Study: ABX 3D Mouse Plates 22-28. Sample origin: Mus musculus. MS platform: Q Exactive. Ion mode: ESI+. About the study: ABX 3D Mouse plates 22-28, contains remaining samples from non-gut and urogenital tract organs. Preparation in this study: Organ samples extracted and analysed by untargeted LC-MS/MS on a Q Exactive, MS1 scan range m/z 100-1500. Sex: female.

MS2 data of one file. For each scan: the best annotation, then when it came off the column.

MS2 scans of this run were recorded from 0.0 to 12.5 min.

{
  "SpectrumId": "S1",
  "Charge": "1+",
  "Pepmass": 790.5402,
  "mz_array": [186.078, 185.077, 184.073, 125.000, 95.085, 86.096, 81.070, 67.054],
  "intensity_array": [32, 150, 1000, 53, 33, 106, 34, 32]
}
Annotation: Ion formula C45H77NO8P+; adduct and structure open. Likely class: Glycerophospholipids. Estimated probability 1.00. Observed at 8.87 min.

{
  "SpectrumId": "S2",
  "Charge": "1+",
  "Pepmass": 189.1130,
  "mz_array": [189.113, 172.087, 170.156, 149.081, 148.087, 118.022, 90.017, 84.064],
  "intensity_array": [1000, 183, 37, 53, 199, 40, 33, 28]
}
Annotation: Ion formula C10H13N4+; adduct and structure open. Estimated probability 1.00. Observed at 8.94 min.

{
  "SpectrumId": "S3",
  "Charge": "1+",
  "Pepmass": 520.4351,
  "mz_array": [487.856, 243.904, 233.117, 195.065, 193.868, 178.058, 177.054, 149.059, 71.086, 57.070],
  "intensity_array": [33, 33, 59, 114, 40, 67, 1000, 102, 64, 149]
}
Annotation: C32H58NO4+; most likely C32H54O4 as [M+NH4]+. No structure assigned. Estimated probability 0.96. Observed at 10.05 min.

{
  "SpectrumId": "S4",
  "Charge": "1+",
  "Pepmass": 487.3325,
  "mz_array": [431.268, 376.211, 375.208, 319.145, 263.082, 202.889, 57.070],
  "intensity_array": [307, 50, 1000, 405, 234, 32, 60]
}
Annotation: C30H48O3P+; most likely C30H47O3P as [M+H]+. No structure assigned. Estimated probability 0.98. Observed at 9.25 min.
Chance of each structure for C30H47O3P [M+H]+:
CCP(=O)(Oc1ccc(C(C)(C)C)cc1C(C)(C)C)Oc1ccc(C(C)(C)C)cc1C(C)(C)C (in silico) 0.08
bis(2,4-ditert-butyl-6-methylphenyl) hydrogen phosphite, Cc1cc(C(C)(C)C)cc(C(C)(C)C)c1OP(O)Oc1c(C)cc(C(C)(C)C)cc1C(C)(C)C 0.06
bis(2,4-ditert-butylphenyl) ethyl phosphite, CCOP(Oc1ccc(C(C)(C)C)cc1C(C)(C)C)Oc1ccc(C(C)(C)C)cc1C(C)(C)C 0.04
bis(2,6-ditert-butyl-4-methylphenyl) hydrogen phosphite, Cc1cc(C(C)(C)C)c(OP(O)Oc2c(C(C)(C)C)cc(C)cc2C(C)(C)C)c(C(C)(C)C)c1 0.04
not listed 0.78

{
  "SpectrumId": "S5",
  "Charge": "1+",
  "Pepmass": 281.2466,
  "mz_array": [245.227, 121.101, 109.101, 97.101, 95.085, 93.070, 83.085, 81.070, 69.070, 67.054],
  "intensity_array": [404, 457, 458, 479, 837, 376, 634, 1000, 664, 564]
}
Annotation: Ion formula C18H33O2+; adduct and structure open. Likely class: Fatty Acyls. Estimated probability 1.00. Observed at 7.90 min.

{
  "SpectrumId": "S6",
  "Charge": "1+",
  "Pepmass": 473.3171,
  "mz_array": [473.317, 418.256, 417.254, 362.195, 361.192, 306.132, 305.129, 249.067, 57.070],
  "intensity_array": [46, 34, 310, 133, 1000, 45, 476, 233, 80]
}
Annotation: C29H46O3P+; most likely C29H45O3P as [M+H]+. No structure assigned. Estimated probability 0.94. Observed at 9.08 min.
Chance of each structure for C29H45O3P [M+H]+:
CC(C)(C)c1ccc(OP(C)(=O)Oc2ccc(C(C)(C)C)cc2C(C)(C)C)c(C(C)(C)C)c1 0.25
bis(2,4-ditert-butylphenyl) methyl phosphite, COP(Oc1ccc(C(C)(C)C)cc1C(C)(C)C)Oc1ccc(C(C)(C)C)cc1C(C)(C)C 0.14
Cc1cc(C(C)(C)C)c(OP(O)Oc2ccc(C(C)(C)C)cc2C(C)(C)C)c(C(C)(C)C)c1 0.11
not listed 0.50

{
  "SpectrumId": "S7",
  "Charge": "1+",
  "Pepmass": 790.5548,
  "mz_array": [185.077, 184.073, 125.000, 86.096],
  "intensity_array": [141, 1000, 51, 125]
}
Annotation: C42H81NO10P+; most likely C42H80NO10P as [M+H]+. No structure assigned. Estimated probability 0.94. Observed at 7.95 min.

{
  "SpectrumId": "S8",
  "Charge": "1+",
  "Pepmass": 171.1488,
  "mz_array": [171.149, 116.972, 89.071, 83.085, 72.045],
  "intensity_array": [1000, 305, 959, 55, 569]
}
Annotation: Fragments: 89.071 C3H9N2O+, 72.045 C3H6NO+. C9H19N2O+; most likely C9H18N2O as [M+H]+. No structure assigned. Estimated probability 0.96. Observed at 10.87 min.
Chance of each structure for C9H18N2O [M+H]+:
3-Cyclohexyl-1,1-dimethylurea, CN(C)C(=O)NC1CCCCC1 0.35
not listed 0.65

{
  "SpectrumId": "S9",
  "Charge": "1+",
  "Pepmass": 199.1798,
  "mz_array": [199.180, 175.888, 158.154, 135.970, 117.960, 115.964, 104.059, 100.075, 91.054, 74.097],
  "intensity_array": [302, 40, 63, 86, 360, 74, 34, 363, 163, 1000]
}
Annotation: Fragments: 100.075 C5H10NO+, 74.097 C4H12N+. C11H23N2O+; most likely C11H22N2O as [M+H]+. No structure assigned. Estimated probability 0.95. Observed at 8.00 min.
Chance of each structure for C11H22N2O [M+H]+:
3-cyclohexyl-1,1-diethylurea, CCN(CC)C(=O)NC1CCCCC1 0.38
not listed 0.62

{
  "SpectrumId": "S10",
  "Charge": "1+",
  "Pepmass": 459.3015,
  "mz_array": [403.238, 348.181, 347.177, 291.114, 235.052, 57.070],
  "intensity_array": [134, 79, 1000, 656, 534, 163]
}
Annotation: C28H44O3P+; most likely C28H43O3P as [M+H]+. No structure assigned. Likely class: Benzene and substituted derivatives. Estimated probability 0.90. Observed at 9.11 min.
Chance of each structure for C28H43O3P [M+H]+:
bis(2,4-ditert-butylphenyl) hydrogen phosphite, CC(C)(C)c1ccc(OP(O)Oc2ccc(C(C)(C)C)cc2C(C)(C)C)c(C(C)(C)C)c1 0.49
bis(3,5-ditert-butylphenyl) hydrogen phosphite, CC(C)(C)c1cc(OP(O)Oc2cc(C(C)(C)C)cc(C(C)(C)C)c2)cc(C(C)(C)C)c1 0.03
bis(3,4-ditert-butylphenyl) hydrogen phosphite, CC(C)(C)c1ccc(OP(O)Oc2ccc(C(C)(C)C)c(C(C)(C)C)c2)cc1C(C)(C)C 0.03
not listed 0.45

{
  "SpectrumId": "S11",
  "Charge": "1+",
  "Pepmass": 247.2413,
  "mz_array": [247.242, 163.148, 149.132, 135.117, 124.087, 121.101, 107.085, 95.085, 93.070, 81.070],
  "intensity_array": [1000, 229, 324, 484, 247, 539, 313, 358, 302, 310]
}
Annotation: Ion formula C18H31+; adduct and structure open. Estimated probability 1.00. Observed at 8.34 min.

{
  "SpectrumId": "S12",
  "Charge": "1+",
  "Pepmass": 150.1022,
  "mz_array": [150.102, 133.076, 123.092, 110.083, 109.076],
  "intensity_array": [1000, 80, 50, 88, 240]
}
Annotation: Fragments: 133.076 C8H9N2+, 123.092 C7H11N2+, 109.076 C6H9N2+. Ion formula C8H12N3+; adduct and structure open. Estimated probability 1.00. Observed at 11.23 min.

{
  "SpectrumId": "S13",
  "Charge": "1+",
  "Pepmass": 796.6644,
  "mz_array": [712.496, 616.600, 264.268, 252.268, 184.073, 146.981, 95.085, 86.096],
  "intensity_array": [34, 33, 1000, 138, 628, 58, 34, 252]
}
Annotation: Level 3: HexCer 18:1;O2/23:1 | C47H89NO8 | [M+H]+. Observed at 8.20 min.

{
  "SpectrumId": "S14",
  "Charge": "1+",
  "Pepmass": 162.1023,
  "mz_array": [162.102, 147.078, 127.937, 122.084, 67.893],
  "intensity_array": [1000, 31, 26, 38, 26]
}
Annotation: C9H12N3+; most likely C9H11N3 as [M+H]+. No structure assigned. Estimated probability 0.93. Observed at 11.70 min.
Chance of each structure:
5,6-dimethyl-1H-benzimidazol-2-amine, Cc1cc2nc(N)[nH]c2cc1C as [M+H]+ 0.29
1,2,5-trimethylimidazo[4,5-c]pyridin-5-ium, Cc1nc2c[n+](C)ccc2n1C as [M]+ 0.08
not listed 0.63

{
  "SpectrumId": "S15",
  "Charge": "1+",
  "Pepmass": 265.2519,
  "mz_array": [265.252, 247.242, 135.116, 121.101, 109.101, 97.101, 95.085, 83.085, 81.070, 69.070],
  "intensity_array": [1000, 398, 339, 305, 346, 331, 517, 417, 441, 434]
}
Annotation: Lipid FA 18:1 (C18H34O2, [M+H-H2O]+), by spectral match. Observed at 8.38 min.

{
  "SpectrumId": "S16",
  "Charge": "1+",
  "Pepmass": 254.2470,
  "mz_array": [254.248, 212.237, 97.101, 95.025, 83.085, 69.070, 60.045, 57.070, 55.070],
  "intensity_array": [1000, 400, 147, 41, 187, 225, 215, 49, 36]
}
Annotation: Peaks explained: 212.237 C14H30N+, 69.070 C5H9+, 60.045 C2H6NO+. Ion formula C16H32NO+; adduct and structure open. Estimated probability 1.00. Observed at 11.73 min.

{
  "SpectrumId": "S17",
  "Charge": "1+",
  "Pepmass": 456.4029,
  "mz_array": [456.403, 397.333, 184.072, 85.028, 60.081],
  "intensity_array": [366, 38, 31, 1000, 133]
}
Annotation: [M+H]+ of CAR 20:0, C27H53NO4 (rule-based lipid annotation). The spectrum gives chain length, not branching or attachment site. Observed at 8.23 min.

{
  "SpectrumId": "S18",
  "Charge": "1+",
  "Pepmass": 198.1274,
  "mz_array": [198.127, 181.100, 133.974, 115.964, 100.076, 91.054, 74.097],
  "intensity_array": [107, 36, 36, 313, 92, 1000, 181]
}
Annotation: Ion formula C14H16N+; adduct and structure open. Estimated probability 0.97. Observed at 8.71 min.

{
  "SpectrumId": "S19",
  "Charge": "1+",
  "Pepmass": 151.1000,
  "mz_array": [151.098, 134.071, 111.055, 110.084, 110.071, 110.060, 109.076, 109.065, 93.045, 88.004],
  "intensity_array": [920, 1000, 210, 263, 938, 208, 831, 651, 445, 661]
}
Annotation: Ion formula C7H11N4+; adduct and structure open. Estimated probability 0.92. Observed at 8.67 min.

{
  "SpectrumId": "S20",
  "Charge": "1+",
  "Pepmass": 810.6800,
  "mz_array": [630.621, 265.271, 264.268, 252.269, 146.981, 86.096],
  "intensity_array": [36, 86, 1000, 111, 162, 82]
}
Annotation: Assigned ions: 264.268 C18H34N+, 252.269 C17H34N+. hexosylceramide; HexCer 18:1;O2/24:1; C48H91NO8; [M+H]+. Double-bond positions are not determined. Observed at 11.71 min.

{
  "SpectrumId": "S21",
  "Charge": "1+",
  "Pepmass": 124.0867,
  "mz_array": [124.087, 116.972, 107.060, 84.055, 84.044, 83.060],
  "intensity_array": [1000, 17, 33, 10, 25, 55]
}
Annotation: Ion formula C6H10N3+; adduct and structure open. Estimated probability 1.00. Observed at 9.31 min.

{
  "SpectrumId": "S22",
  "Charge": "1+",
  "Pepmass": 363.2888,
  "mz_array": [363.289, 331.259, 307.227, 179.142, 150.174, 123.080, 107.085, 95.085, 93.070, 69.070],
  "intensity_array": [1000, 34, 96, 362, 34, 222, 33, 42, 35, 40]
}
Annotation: Ion formula C23H39O3+; adduct and structure open. Estimated probability 1.00. Observed at 8.01 min.

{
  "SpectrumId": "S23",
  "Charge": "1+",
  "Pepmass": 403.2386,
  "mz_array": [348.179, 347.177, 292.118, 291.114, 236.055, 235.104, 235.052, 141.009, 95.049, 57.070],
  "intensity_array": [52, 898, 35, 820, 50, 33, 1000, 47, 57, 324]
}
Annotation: Fragments: 347.177 C20H28O3P+, 291.114 C16H20O3P+, 235.052 C12H12O3P+, 57.070 C4H9+. C24H36O3P+; most likely C24H35O3P as [M+H]+. No structure assigned. Estimated probability 0.97. Observed at 9.14 min.
Chance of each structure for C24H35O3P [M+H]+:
CC(C)(C)c1ccc(OP(O)Oc2ccc(C(C)(C)C)cc2C(C)(C)C)cc1 0.12
CC(C)(C)c1ccc(OP(O)Oc2ccccc2C(C)(C)C)c(C(C)(C)C)c1 0.09
CCCCOP(Oc1ccc(C(C)(C)C)cc1)Oc1ccc(C(C)(C)C)cc1 (in silico) 0.04
not listed 0.75

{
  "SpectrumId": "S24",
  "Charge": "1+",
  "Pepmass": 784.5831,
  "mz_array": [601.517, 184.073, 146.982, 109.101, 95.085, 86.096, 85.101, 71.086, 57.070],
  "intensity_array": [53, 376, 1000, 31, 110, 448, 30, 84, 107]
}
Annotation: Main product ions: 146.982 C2H5NaO4P+, 109.101 C8H13+, 95.085 C7H11+, 86.096 C5H12N+, 85.101 C6H13+, 71.086 C5H11+. Tentative: PC 34:0 (C42H84NO8P, [M+Na]+). Observed at 8.19 min.
